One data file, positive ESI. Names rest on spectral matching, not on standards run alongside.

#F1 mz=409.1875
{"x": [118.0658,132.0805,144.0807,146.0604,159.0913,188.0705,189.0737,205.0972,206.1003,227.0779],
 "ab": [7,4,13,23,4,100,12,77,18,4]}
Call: The ion is C22H25N4O4+. Likely class: Indoles and derivatives. Retention 2.0 min.
Assigned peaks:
118.0658 C8H8N+
144.0807 C10H10N+
146.0604 C9H8NO+
159.0913 C10H11N2+
188.0705 C11H10NO2+
205.0972 C11H13N2O2+

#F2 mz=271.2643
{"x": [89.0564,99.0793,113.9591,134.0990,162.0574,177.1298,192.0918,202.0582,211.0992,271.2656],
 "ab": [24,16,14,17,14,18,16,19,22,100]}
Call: Unknown. Retention 1.7 min.

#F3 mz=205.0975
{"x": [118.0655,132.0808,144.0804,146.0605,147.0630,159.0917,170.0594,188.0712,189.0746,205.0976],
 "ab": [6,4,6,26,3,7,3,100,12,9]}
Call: C11H12N2O2, seen as [M+H]+. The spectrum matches Tryptophan, NC(Cc1c[nH]c2ccccc12)C(=O)O (MSI level 2). Alternative with the same formula: O=C(O)CNCc1c[nH]c2ccccc12. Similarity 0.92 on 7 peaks. Retention 1.9 min.
Assigned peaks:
118.0655 C8H8N+ (loss of C3H5NO2)
132.0808 C9H10N+ (loss of C2H3NO2)
144.0804 C10H10N+ (loss of CH3NO2)
146.0605 C9H8NO+ (loss of C2H5NO)
159.0917 C10H11N2+ (loss of CH2O2)
170.0594 C11H8NO+ (loss of H2O + NH3)
188.0712 C11H10NO2+ (loss of NH3)
205.0976 C11H13N2O2+ precursor

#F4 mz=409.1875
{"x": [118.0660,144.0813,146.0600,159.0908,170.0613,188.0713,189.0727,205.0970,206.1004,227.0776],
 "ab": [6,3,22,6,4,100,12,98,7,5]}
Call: The ion is C22H25N4O4+. Retention 2.0 min.
Assigned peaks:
118.0660 C8H8N+
146.0600 C9H8NO+
159.0908 C10H11N2+
188.0713 C11H10NO2+
205.0970 C11H13N2O2+
227.0776 C8H11N4O4+

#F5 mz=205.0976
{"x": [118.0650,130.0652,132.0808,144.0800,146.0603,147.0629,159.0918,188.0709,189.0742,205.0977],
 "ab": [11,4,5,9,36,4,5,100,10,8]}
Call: [M+H]+ of Tryptophan (C11H12N2O2); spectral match. NC(Cc1c[nH]c2ccccc12)C(=O)O The isomer O=C(O)CNCc1c[nH]c2ccccc12 fits about as well. Retention 1.7 min.
Assigned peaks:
118.0650 C8H8N+ (loss of C3H5NO2)
130.0652 C9H8N+ (loss of C2H5NO2)
132.0808 C9H10N+ (loss of C2H3NO2)
144.0800 C10H10N+ (loss of CH3NO2)
146.0603 C9H8NO+ (loss of C2H5NO)
159.0918 C10H11N2+ (loss of CH2O2)
188.0709 C11H10NO2+ (loss of NH3)
205.0977 C11H13N2O2+ precursor

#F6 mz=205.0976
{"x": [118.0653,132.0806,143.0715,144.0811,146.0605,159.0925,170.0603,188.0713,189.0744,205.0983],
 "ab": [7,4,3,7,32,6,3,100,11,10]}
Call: Neutral formula C11H12N2O2 ([M+H]+); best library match Tryptophan, SMILES NC(Cc1c[nH]c2ccccc12)C(=O)O. Could also be O=C(O)CNCc1c[nH]c2ccccc12. Retention 1.7 min.
Assigned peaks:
118.0653 C8H8N+ (loss of C3H5NO2)
132.0806 C9H10N+ (loss of C2H3NO2)
144.0811 C10H10N+ (loss of CH3NO2)
146.0605 C9H8NO+ (loss of C2H5NO)
159.0925 C10H11N2+ (loss of CH2O2)
170.0603 C11H8NO+ (loss of H2O + NH3)
188.0713 C11H10NO2+ (loss of NH3)
205.0983 C11H13N2O2+ precursor

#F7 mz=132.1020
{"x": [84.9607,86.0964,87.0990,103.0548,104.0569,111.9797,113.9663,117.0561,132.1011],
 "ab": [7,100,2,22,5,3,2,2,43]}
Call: The ion is C6H14NO2+. Possibly formed in the source. Retention 0.9 min.
Assigned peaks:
86.0964 C5H12N+ (loss of CH2O2)
132.1011 C6H14NO2+ precursor

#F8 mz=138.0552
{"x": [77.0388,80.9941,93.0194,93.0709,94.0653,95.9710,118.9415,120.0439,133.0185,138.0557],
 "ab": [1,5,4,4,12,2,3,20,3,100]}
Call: The ion is C7H8NO2+. Retention 1.5 min.
Assigned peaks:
77.0388 C6H5+ (loss of CH3NO2)
94.0653 C6H8N+ (loss of CO2)
120.0439 C7H6NO+ (loss of H2O)
138.0557 C7H8NO2+ precursor

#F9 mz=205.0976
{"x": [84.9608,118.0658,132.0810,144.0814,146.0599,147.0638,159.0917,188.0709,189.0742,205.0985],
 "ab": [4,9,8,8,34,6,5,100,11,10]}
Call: [M+H]+, C11H12N2O2, NC(Cc1c[nH]c2ccccc12)C(=O)O, Tryptophan [level 2] The spectrum does not separate it from O=C(O)CNCc1c[nH]c2ccccc12. Retention 1.3 min.
Assigned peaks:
118.0658 C8H8N+ (loss of C3H5NO2)
132.0810 C9H10N+ (loss of C2H3NO2)
144.0814 C10H10N+ (loss of CH3NO2)
146.0599 C9H8NO+ (loss of C2H5NO)
159.0917 C10H11N2+ (loss of CH2O2)
188.0709 C11H10NO2+ (loss of NH3)
205.0985 C11H13N2O2+ precursor

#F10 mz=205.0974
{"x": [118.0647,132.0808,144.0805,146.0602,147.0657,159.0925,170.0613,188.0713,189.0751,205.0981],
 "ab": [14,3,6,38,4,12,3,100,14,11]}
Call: [M+H]+ of Tryptophan (C11H12N2O2); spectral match. NC(Cc1c[nH]c2ccccc12)C(=O)O Alternative with the same formula: O=C(O)CNCc1c[nH]c2ccccc12. Retention 0.7 min.
Assigned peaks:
118.0647 C8H8N+ (loss of C3H5NO2)
132.0808 C9H10N+ (loss of C2H3NO2)
144.0805 C10H10N+ (loss of CH3NO2)
146.0602 C9H8NO+ (loss of C2H5NO)
159.0925 C10H11N2+ (loss of CH2O2)
188.0713 C11H10NO2+ (loss of NH3)
205.0981 C11H13N2O2+ precursor

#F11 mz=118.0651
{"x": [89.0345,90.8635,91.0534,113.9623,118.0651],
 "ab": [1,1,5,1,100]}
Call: The ion is C8H8N+. Possibly formed in the source. Retention 2.0 min.
Assigned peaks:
91.0534 C7H7+ (loss of HCN)
118.0651 C8H8N+ precursor

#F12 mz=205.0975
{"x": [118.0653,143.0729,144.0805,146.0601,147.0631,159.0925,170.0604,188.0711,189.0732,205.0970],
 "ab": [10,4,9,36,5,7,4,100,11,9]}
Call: [M+H]+ of Tryptophan (C11H12N2O2); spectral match. C(c1c[nH]c2ccccc12)C(N)C(=O)O The spectrum does not separate it from O=C(O)CNCc1c[nH]c2ccccc12. Retention 1.7 min.
Assigned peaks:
118.0653 C8H8N+ (loss of C3H5NO2)
144.0805 C10H10N+ (loss of CH3NO2)
146.0601 C9H8NO+ (loss of C2H5NO)
159.0925 C10H11N2+ (loss of CH2O2)
170.0604 C11H8NO+ (loss of H2O + NH3)
188.0711 C11H10NO2+ (loss of NH3)
205.0970 C11H13N2O2+ precursor

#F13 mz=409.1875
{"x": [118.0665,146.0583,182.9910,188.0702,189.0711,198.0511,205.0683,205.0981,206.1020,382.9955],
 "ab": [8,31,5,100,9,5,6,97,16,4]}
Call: The ion is C22H25N4O4+. Retention 1.9 min.
Assigned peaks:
188.0702 C11H10NO2+
198.0511 C7H8N3O4+
205.0981 C11H13N2O2+

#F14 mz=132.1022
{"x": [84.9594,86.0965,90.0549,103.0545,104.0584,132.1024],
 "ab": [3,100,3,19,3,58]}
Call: The ion is C6H14NO2+. Possibly formed in the source. Retention 0.9 min.
Assigned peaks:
86.0965 C5H12N+ (loss of CH2O2)
132.1024 C6H14NO2+ precursor

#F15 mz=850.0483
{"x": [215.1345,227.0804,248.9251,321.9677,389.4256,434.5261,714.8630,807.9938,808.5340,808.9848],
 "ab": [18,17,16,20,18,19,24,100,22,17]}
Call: Unknown. Retention 1.4 min.

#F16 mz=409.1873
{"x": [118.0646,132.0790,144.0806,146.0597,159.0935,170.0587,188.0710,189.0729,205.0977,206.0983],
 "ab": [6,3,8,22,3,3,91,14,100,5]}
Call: The ion is C22H25N4O4+. Retention 2.0 min.
Assigned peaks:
118.0646 C8H8N+
144.0806 C10H10N+
146.0597 C9H8NO+
188.0710 C11H10NO2+
205.0977 C11H13N2O2+

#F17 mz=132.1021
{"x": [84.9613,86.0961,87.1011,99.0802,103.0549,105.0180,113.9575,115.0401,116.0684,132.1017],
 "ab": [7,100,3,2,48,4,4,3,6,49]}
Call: The ion is C6H14NO2+. Possibly formed in the source. Retention 1.0 min.
Assigned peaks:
86.0961 C5H12N+ (loss of CH2O2)
132.1017 C6H14NO2+ precursor

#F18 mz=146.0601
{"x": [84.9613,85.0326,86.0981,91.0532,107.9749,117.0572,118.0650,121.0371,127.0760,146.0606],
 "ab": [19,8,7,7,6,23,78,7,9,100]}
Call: The ion is C9H8NO+. Possibly formed in the source. Retention 1.8 min.
Assigned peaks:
117.0572 C8H7N+•
118.0650 C8H8N+ (loss of CO)
146.0606 C9H8NO+ precursor

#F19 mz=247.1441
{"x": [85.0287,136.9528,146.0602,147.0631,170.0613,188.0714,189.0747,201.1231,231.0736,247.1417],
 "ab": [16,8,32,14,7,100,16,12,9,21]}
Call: The ion is C14H19N2O2+. Retention 2.1 min.
Assigned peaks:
85.0287 C4H5O2+
146.0602 C9H8NO+
188.0714 C11H10NO2+ (loss of C3H9N)
247.1417 C14H19N2O2+ precursor

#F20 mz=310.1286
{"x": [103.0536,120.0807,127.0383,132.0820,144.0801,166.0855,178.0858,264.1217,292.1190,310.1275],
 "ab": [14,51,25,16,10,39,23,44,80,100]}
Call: The ion is C15H20NO6+. Retention 1.5 min.
Assigned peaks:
103.0536 C8H7+
120.0807 C8H10N+
127.0383 C6H7O3+
144.0801 C10H10N+
166.0855 C9H12NO2+
178.0858 C10H12NO2+
292.1190 C15H18NO5+ (loss of H2O)
310.1275 C15H20NO6+ precursor

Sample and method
Source: Homo sapiens
Instrument: maXis 4G
Preparation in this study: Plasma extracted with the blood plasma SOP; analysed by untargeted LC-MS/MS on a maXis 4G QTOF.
This injection: clinical group: healthy; material: blood plasma
Dataset: Nobel twin study blood plasma
